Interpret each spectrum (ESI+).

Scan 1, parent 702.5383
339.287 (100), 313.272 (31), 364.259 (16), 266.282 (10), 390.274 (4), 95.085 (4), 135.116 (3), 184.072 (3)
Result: Likely formula C39H76NO7P ([M+H]+, ion C39H77NO7P+). (p = 0.97). RT = 3334 s.
Peak formulas, by exact mass: 266.282 C18H36N+ | 313.272 C19H37O3+ | 339.287 C21H39O3+ | 364.259 C18H39NO4P+ | 390.274 C20H41NO4P+

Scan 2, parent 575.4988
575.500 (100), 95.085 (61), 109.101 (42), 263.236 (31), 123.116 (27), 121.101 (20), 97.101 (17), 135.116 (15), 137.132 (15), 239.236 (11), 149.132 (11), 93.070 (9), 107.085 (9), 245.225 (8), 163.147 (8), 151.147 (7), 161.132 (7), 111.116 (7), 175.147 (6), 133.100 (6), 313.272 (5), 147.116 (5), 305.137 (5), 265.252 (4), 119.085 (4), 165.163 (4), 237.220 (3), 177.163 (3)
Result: Composition C37H67O4+; not identified further. (p = 0.99). RT = 3397 s.
Peak formulas, by exact mass: 93.070 C7H9+ | 95.085 C7H11+ | 97.101 C7H13+ | 107.085 C8H11+ | 109.101 C8H13+ | 111.116 C8H15+ | 119.085 C9H11+ | 121.101 C9H13+ | 123.116 C9H15+ | 133.100 C10H13+ | 135.116 C10H15+ | 137.132 C10H17+ | 147.116 C11H15+ | 149.132 C11H17+ | 151.147 C11H19+ | 161.132 C12H17+ | 163.147 C12H19+ | 165.163 C12H21+ | 175.147 C13H19+ | 177.163 C13H21+ | 237.220 C16H29O+ | 239.236 C16H31O+ | 245.225 C18H29+ | 263.236 C18H31O+ | 265.252 C18H33O+ | 313.272 C19H37O3+ | 575.500 precursor

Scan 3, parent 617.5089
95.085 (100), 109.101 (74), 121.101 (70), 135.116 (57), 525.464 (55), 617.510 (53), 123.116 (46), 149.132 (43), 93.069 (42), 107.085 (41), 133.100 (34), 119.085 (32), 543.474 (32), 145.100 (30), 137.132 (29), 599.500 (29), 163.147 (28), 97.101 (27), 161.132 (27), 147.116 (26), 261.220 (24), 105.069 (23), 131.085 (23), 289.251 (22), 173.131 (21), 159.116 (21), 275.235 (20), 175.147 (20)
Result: Best ion formula, uncertain: C39H69O5+. (p = 0.70). RT = 3289 s.
Peak formulas, by exact mass: 93.069 C7H9+ | 95.085 C7H11+ | 97.101 C7H13+ | 105.069 C8H9+ | 107.085 C8H11+ | 109.101 C8H13+ | 119.085 C9H11+ | 121.101 C9H13+ | 123.116 C9H15+ | 131.085 C10H11+ | 133.100 C10H13+ | 135.116 C10H15+ | 137.132 C10H17+ | 145.100 C11H13+ | 147.116 C11H15+ | 149.132 C11H17+ | 159.116 C12H15+ | 161.132 C12H17+ | 163.147 C12H19+ | 173.131 C13H17+ | 175.147 C13H19+ | 261.220 C18H29O+ | 275.235 C19H31O+ | 289.251 C20H33O+ | 525.464 C36H61O2+ (C3H8O3 lost) | 543.474 C36H63O3+ (C3H6O2 lost) | 599.500 C39H67O4+ (H2O lost) | 617.510 precursor

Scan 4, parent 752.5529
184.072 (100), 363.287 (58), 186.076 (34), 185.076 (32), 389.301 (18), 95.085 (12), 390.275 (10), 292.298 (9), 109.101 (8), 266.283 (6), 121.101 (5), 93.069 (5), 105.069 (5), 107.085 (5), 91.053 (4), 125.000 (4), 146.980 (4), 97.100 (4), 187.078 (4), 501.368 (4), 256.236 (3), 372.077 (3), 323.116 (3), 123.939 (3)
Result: Composition C43H79NO7P+; not identified further. (p = 0.97). RT = 3287 s.
Peak formulas, by exact mass: 91.053 C7H7+ | 93.069 C7H9+ | 95.085 C7H11+ | 105.069 C8H9+ | 107.085 C8H11+ | 109.101 C8H13+ | 121.101 C9H13+ | 125.000 C2H6O4P+ | 184.072 C5H15NO4P+ | 266.283 C18H36N+ | 292.298 C20H38N+ | 363.287 C23H39O3+ | 390.275 C20H41NO4P+

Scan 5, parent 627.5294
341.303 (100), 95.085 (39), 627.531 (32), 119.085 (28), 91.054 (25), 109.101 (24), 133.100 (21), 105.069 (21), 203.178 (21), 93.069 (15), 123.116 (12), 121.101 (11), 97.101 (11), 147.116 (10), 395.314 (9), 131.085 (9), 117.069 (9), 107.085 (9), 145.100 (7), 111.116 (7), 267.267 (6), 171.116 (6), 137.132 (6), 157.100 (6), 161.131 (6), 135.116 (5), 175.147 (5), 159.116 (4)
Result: Likely formula C41H72O5 ([M+H-H2O]+, ion C41H71O4+). (p = 0.95). RT = 3255 s.
Peak formulas, by exact mass: 91.054 C7H7+ | 93.069 C7H9+ | 95.085 C7H11+ | 97.101 C7H13+ | 105.069 C8H9+ | 107.085 C8H11+ | 109.101 C8H13+ | 111.116 C8H15+ | 117.069 C9H9+ | 119.085 C9H11+ | 121.101 C9H13+ | 123.116 C9H15+ | 131.085 C10H11+ | 133.100 C10H13+ | 135.116 C10H15+ | 137.132 C10H17+ | 145.100 C11H13+ | 147.116 C11H15+ | 157.100 C12H13+ | 159.116 C12H15+ | 161.131 C12H17+ | 171.116 C13H15+ | 175.147 C13H19+ | 203.178 C15H23+ | 267.267 C18H35O+ | 341.303 C21H41O3+ | 395.314 C24H43O4+ | 627.531 precursor

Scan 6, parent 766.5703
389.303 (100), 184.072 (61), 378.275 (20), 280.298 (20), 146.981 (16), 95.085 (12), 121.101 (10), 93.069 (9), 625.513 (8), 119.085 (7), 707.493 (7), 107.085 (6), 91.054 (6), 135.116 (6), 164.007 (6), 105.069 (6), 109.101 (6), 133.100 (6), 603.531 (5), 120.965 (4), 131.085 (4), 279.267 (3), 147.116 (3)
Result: Composition C44H81NO7P+; not identified further. (p = 0.99). RT = 3412 s.
Peak formulas, by exact mass: 91.054 C7H7+ | 93.069 C7H9+ | 95.085 C7H11+ | 105.069 C8H9+ | 107.085 C8H11+ | 109.101 C8H13+ | 119.085 C9H11+ | 121.101 C9H13+ | 133.100 C10H13+ | 135.116 C10H15+ | 184.072 C5H15NO4P+ | 280.298 C19H38N+ | 378.275 C19H41NO4P+ | 389.303 C25H41O3+ | 603.531 C39H71O4+

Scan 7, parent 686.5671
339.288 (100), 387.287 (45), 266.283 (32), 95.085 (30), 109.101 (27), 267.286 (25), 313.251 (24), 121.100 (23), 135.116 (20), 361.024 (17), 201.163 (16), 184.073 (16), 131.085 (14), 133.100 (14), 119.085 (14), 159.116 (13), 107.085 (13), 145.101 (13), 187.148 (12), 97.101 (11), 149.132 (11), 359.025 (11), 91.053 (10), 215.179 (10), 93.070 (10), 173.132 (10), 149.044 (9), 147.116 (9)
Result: Composition C43H76NO5+; not identified further. Class: Glycerolipids. (p = 0.99). RT = 3411 s.
Peak formulas, by exact mass: 91.053 C7H7+ | 93.070 C7H9+ | 95.085 C7H11+ | 97.101 C7H13+ | 107.085 C8H11+ | 109.101 C8H13+ | 119.085 C9H11+ | 121.100 C9H13+ | 131.085 C10H11+ | 133.100 C10H13+ | 135.116 C10H15+ | 145.101 C11H13+ | 147.116 C11H15+ | 149.044 C5H9O5+ | 149.132 C11H17+ | 159.116 C12H15+ | 173.132 C13H17+ | 184.073 C9H12O4+• | 187.148 C14H19+ | 201.163 C15H21+ | 215.179 C16H23+ | 266.283 C18H36N+ | 313.251 C22H33O+ | 339.288 C21H39O3+ | 387.287 C25H39O3+

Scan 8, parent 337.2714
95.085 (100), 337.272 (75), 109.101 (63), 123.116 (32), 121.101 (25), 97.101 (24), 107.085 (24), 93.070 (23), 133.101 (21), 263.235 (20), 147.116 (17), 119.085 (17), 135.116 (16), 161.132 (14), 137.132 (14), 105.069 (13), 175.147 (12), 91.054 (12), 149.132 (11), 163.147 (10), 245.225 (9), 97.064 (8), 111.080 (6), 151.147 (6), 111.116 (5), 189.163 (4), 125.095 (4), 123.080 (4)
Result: Composition C21H37O3+; not identified further. (p = 1.00). RT = 3405 s.
Peak formulas, by exact mass: 91.054 C7H7+ | 93.070 C7H9+ | 95.085 C7H11+ | 97.064 C6H9O+ | 97.101 C7H13+ | 105.069 C8H9+ | 107.085 C8H11+ | 109.101 C8H13+ | 111.080 C7H11O+ | 111.116 C8H15+ | 119.085 C9H11+ | 121.101 C9H13+ | 123.116 C9H15+ | 125.095 C8H13O+ | 133.101 C10H13+ | 135.116 C10H15+ | 137.132 C10H17+ | 147.116 C11H15+ | 149.132 C11H17+ | 151.147 C11H19+ | 161.132 C12H17+ | 163.147 C12H19+ | 175.147 C13H19+ | 189.163 C14H21+ | 245.225 C18H29+ (C3H8O3 lost) | 263.235 C18H31O+ (C3H6O2 lost) | 337.272 precursor

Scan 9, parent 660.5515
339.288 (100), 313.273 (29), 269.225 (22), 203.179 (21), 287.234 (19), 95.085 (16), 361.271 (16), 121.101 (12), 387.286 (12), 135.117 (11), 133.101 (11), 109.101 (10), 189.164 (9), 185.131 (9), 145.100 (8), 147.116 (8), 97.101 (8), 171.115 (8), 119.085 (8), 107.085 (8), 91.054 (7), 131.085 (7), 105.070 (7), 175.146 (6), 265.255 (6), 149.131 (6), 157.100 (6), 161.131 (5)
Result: Best ion formula, uncertain: C41H74NO5+. RT = 3399 s.
Peak formulas, by exact mass: 91.054 C7H7+ | 95.085 C7H11+ | 97.101 C7H13+ | 105.070 C8H9+ | 107.085 C8H11+ | 109.101 C8H13+ | 119.085 C9H11+ | 121.101 C9H13+ | 131.085 C10H11+ | 133.101 C10H13+ | 135.117 C10H15+ | 145.100 C11H13+ | 147.116 C11H15+ | 149.131 C11H17+ | 157.100 C12H13+ | 161.131 C12H17+ | 171.115 C13H15+ | 185.131 C14H17+ | 203.179 C15H23+ | 269.225 C20H29+ | 313.273 C19H37O3+ | 339.288 C21H39O3+ | 361.271 C23H37O3+ | 387.286 C25H39O3+

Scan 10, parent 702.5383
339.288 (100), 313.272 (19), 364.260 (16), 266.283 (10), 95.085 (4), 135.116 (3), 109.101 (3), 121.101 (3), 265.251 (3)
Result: Likely formula C39H76NO7P ([M+H]+, ion C39H77NO7P+). Class: Glycerophospholipids. (p = 0.99). RT = 3397 s.
Peak formulas, by exact mass: 266.283 C18H36N+ | 313.272 C19H37O3+ | 339.288 C21H39O3+ | 364.260 C18H39NO4P+

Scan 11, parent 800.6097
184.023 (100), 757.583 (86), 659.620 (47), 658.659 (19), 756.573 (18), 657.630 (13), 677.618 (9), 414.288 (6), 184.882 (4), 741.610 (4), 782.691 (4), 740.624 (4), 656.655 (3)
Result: Unknown. RT = 3413 s

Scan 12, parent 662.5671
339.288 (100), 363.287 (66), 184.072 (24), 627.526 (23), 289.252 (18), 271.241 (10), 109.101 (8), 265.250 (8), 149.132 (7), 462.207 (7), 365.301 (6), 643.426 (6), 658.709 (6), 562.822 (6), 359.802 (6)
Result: Likely formula C41H72O5 ([M+NH4]+, ion C41H76NO5+). (p = 0.97). RT = 3468 s.
Peak formulas, by exact mass: 109.101 C8H13+ | 149.132 C11H17+ | 184.072 C9H12O4+• | 265.250 C18H33O+ | 271.241 C20H31+ | 289.252 C20H33O+ | 339.288 C21H39O3+ | 363.287 C23H39O3+

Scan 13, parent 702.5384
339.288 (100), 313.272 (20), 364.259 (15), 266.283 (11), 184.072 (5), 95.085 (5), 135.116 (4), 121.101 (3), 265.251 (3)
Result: Likely formula C39H76NO7P ([M+H]+, ion C39H77NO7P+). (p = 0.98). RT = 3458 s.
Peak formulas, by exact mass: 95.085 C7H11+ | 184.072 C5H15NO4P+ | 266.283 C18H36N+ | 313.272 C19H37O3+ | 339.288 C21H39O3+ | 364.259 C18H39NO4P+

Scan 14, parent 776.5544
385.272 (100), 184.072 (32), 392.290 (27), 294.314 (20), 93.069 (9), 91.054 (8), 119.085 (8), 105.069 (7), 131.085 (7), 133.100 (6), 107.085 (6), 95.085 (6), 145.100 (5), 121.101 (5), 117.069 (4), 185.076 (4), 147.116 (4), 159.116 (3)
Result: Composition C45H79NO7P+; not identified further. Class: Glycerophospholipids. (p = 1.00). RT = 3361 s.
Peak formulas, by exact mass: 91.054 C7H7+ | 93.069 C7H9+ | 95.085 C7H11+ | 105.069 C8H9+ | 107.085 C8H11+ | 117.069 C9H9+ | 119.085 C9H11+ | 121.101 C9H13+ | 131.085 C10H11+ | 133.100 C10H13+ | 145.100 C11H13+ | 184.072 C5H15NO4P+ | 294.314 C20H40N+ | 385.272 C25H37O3+ | 392.290 C20H43NO4P+

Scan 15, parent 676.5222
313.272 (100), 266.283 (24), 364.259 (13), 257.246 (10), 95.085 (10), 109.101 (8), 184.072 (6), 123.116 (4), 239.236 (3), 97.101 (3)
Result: Likely formula C37H74NO7P ([M+H]+, ion C37H75NO7P+). (p = 0.97). RT = 3325 s.
Peak formulas, by exact mass: 95.085 C7H11+ | 109.101 C8H13+ | 184.072 C5H15NO4P+ | 257.246 C16H33O2+ | 266.283 C18H36N+ | 313.272 C19H37O3+ | 364.259 C18H39NO4P+

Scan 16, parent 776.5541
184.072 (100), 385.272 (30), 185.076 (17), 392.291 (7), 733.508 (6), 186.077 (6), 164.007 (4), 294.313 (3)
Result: Composition C45H79NO7P+; not identified further. (p = 0.99). RT = 3422 s.
Peak formulas, by exact mass: 184.072 C5H15NO4P+ | 385.272 C25H37O3+ | 392.291 C20H43NO4P+

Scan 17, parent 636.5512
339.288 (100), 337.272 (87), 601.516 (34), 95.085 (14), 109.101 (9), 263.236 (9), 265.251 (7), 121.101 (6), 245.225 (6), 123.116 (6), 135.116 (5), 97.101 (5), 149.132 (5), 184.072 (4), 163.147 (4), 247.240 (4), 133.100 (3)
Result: Head-group and chain ions give diacylglycerol: DG 18:1_18:2, C39H70O5, [M+NH4]+. RT = 3415 s.
Peak formulas, by exact mass: 95.085 C7H11+ | 97.101 C7H13+ | 109.101 C8H13+ | 121.101 C9H13+ | 123.116 C9H15+ | 135.116 C10H15+ | 149.132 C11H17+ | 245.225 C18H29+ | 263.236 C18H31O+ | 265.251 C18H33O+ | 337.272 C21H37O3+ | 339.288 C21H39O3+ | 601.516 C39H69O4+ (H2O + NH3 lost)

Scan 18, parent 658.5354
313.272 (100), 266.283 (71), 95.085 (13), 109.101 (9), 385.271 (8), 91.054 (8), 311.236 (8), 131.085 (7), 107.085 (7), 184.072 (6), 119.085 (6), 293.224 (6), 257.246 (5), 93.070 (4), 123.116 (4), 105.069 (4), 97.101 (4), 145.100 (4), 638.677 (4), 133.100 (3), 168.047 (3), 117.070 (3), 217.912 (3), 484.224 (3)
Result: Composition C41H72NO5+; not identified further. (p = 1.00). RT = 3324 s.
Peak formulas, by exact mass: 91.054 C7H7+ | 93.070 C7H9+ | 95.085 C7H11+ | 97.101 C7H13+ | 105.069 C8H9+ | 107.085 C8H11+ | 109.101 C8H13+ | 119.085 C9H11+ | 123.116 C9H15+ | 131.085 C10H11+ | 145.100 C11H13+ | 257.246 C16H33O2+ | 266.283 C18H36N+ | 293.224 C22H29+ | 311.236 C22H31O+ | 313.272 C19H37O3+ | 385.271 C25H37O3+

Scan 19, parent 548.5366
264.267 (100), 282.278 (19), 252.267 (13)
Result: Lipid: Cer 18:1;O2/18:0 (C36H71NO3, [M+H-H2O]+). Double-bond positions are not determined. RT = 3383 s.
Peak formulas, by exact mass: 252.267 C17H34N+ | 264.267 C18H34N+ | 282.278 C18H36NO+

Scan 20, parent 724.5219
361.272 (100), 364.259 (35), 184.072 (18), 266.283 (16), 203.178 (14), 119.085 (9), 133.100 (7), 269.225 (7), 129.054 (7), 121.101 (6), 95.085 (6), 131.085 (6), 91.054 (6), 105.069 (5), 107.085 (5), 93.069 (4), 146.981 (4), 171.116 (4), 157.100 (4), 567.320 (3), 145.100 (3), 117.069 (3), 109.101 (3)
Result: Composition C41H75NO7P+; not identified further. Class: Glycerophospholipids. (p = 1.00). RT = 3325 s.
Peak formulas, by exact mass: 91.054 C7H7+ | 93.069 C7H9+ | 95.085 C7H11+ | 105.069 C8H9+ | 107.085 C8H11+ | 119.085 C9H11+ | 121.101 C9H13+ | 129.054 C6H9O3+ | 131.085 C10H11+ | 133.100 C10H13+ | 157.100 C12H13+ | 171.116 C13H15+ | 184.072 C5H15NO4P+ | 203.178 C15H23+ | 266.283 C18H36N+ | 269.225 C20H29+ | 361.272 C23H37O3+ | 364.259 C18H39NO4P+

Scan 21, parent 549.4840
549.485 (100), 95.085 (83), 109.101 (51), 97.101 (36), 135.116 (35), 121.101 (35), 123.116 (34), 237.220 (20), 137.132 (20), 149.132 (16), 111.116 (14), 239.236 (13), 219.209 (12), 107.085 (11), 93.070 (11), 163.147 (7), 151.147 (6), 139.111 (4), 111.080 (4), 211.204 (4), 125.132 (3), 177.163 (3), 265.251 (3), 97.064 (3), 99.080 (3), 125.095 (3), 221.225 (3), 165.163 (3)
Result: Composition C35H65O4+; not identified further. (p = 0.99). RT = 3362 s.
Peak formulas, by exact mass: 93.070 C7H9+ | 95.085 C7H11+ | 97.101 C7H13+ | 107.085 C8H11+ | 109.101 C8H13+ | 111.080 C7H11O+ | 111.116 C8H15+ | 121.101 C9H13+ | 123.116 C9H15+ | 125.132 C9H17+ | 135.116 C10H15+ | 137.132 C10H17+ | 139.111 C9H15O+ | 149.132 C11H17+ | 151.147 C11H19+ | 163.147 C12H19+ | 211.204 C14H27O+ | 219.209 C16H27+ | 237.220 C16H29O+ | 239.236 C16H31O+ | 549.485 precursor

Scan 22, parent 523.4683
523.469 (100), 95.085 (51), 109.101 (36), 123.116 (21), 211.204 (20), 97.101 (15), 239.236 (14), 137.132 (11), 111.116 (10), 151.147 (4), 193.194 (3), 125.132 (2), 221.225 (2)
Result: Composition C33H63O4+; not identified further. Class: Glycerolipids. (p = 0.96). RT = 3338 s.
Peak formulas, by exact mass: 95.085 C7H11+ | 97.101 C7H13+ | 109.101 C8H13+ | 111.116 C8H15+ | 123.116 C9H15+ | 125.132 C9H17+ | 137.132 C10H17+ | 151.147 C11H19+ | 193.194 C14H25+ | 211.204 C14H27O+ | 221.225 C16H29+ | 239.236 C16H31O+ | 523.469 precursor

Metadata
Source: Mus musculus
MS platform: LTQ Orbitrap Velos Pro
Sample metadata: method: lipidomics LC-MS/MS positive mode, LTQ Orbitrap Velos Pro; material: lung; time: 7 days
Dataset: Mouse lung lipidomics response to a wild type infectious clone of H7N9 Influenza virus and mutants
Tags: omics, lipidomics, H7N9
